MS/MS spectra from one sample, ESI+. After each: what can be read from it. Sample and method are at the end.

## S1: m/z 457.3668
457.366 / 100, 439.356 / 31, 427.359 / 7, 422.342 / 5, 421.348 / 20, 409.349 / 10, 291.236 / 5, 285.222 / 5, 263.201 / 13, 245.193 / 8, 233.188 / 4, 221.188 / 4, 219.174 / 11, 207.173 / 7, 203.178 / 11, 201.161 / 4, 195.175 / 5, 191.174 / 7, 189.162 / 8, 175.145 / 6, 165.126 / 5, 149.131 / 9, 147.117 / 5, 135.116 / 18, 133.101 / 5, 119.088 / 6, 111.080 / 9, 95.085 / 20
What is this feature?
Composition C30H49O3+; not identified further. Confidence 1.00. tR 7.2 min.

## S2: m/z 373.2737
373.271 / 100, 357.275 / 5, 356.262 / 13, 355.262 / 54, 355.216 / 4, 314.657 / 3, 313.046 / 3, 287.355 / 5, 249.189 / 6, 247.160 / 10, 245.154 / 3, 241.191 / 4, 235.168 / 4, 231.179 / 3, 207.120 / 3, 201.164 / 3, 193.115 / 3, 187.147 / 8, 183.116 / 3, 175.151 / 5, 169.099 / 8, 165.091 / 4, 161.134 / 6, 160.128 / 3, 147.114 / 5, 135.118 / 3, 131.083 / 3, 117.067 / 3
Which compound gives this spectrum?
Composition C24H37O3+; not identified further. Class: Steroids and steroid derivatives. Confidence 0.99. tR 5.6 min.

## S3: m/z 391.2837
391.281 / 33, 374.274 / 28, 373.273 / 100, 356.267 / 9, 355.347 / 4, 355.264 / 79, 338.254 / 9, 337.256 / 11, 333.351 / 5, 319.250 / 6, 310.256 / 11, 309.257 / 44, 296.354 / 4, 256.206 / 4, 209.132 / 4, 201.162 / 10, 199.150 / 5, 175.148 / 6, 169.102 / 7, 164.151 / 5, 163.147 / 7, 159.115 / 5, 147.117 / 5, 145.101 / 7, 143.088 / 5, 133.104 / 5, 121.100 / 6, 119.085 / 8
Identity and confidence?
Level 3: C24H38O4 | [M+H]+ | 12-Ketolithocholic acid or isomer | CC(CCC(=O)O)C1CCC2C3CCC4CC(O)CCC4(C)C3CC(=O)C12C. Compound class: Lipids and lipid-like molecules > Steroids and steroid derivatives. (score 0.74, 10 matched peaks). tR 6.2 min.

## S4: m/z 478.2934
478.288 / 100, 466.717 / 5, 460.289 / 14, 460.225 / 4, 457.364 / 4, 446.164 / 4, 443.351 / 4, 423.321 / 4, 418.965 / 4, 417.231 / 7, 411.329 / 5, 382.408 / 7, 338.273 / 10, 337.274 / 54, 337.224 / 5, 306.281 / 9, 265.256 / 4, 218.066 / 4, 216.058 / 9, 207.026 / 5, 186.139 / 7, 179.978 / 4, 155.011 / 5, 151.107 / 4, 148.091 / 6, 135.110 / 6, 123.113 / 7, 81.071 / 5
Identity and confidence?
lysophosphatidylethanolamine; LPE 18:2; C23H44NO7P; [M+H]+. Double-bond position and branching are not determined. tR 7.2 min.

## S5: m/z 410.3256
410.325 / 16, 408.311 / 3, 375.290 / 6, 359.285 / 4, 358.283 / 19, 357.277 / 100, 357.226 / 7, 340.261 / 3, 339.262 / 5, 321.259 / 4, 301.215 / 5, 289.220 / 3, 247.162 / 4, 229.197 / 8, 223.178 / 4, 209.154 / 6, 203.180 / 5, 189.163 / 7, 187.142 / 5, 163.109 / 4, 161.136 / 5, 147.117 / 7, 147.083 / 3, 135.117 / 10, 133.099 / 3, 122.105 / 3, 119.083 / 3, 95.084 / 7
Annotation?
Composition C24H44NO4+; not identified further. Confidence 1.00. tR 6.7 min.
Candidates for C24H40O4 [M+NH4]+, with the chance of each: Hyodeoxycholic acid, CC(CCC(=O)O)C1CCC2C3CC(O)C4CC(O)CCC4(C)C3CCC12C, p=7%; CC(CC(=O)O)C1CCC2C3CC(O)CC4CC(O)CCC4(C)C3CCC12C, p=6%; COC(=O)CC(C)C1CCC2C3C(O)CC4CC(O)CCC4(C)C3CCC12C, p=6%; Deoxycholic acid, CC(CCC(=O)O)C1CCC2C3CCC4CC(O)CCC4(C)C3CC(O)C12C, p=5%; other, p=76%

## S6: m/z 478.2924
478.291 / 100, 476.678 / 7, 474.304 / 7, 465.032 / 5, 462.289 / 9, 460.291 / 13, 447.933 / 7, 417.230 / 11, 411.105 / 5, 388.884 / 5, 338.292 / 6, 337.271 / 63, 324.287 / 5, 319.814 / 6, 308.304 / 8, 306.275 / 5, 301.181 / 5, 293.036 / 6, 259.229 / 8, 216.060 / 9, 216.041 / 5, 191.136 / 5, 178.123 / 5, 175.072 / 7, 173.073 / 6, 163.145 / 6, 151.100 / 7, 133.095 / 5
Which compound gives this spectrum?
Fragments: 337.271 C21H37O3+, 324.287 C20H38NO2+, 216.041 C8H11NO4P+, 178.123 C11H16NO+. [M+H]+ of LPE 18:2, C23H44NO7P (rule-based lipid annotation). Double-bond position and branching are not determined. tR 7.2 min.

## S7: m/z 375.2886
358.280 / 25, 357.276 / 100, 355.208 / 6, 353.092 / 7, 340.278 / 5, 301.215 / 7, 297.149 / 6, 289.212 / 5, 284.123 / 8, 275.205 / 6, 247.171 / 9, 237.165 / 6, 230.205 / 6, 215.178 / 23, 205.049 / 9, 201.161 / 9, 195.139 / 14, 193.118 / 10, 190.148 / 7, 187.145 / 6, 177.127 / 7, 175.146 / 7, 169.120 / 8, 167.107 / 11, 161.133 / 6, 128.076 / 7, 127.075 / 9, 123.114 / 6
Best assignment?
Peaks explained: 357.276 C24H37O2+, 215.178 C16H23+, 195.139 C12H19O2+, 177.127 C12H17O+, 167.107 C10H15O2+, 127.075 C7H11O2+. Composition C24H39O3+; not identified further. Class: Steroids and steroid derivatives. Confidence 1.00. tR 6.7 min.

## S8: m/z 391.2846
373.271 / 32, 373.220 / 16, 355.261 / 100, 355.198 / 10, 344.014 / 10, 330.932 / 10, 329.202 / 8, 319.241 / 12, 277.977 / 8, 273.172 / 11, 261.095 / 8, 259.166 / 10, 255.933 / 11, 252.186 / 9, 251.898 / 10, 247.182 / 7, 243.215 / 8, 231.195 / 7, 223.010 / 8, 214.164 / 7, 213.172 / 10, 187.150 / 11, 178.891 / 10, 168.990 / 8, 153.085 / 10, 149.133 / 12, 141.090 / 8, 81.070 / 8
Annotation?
Fragment formulas: 373.271 C24H37O3+, 355.261 C24H35O2+, 319.241 C24H31+. Composition C24H39O4+; not identified further. Class: Steroids and steroid derivatives. Confidence 0.99. tR 5.6 min.

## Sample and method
Instrument: maXis
Run details: run type: pooled QC
Data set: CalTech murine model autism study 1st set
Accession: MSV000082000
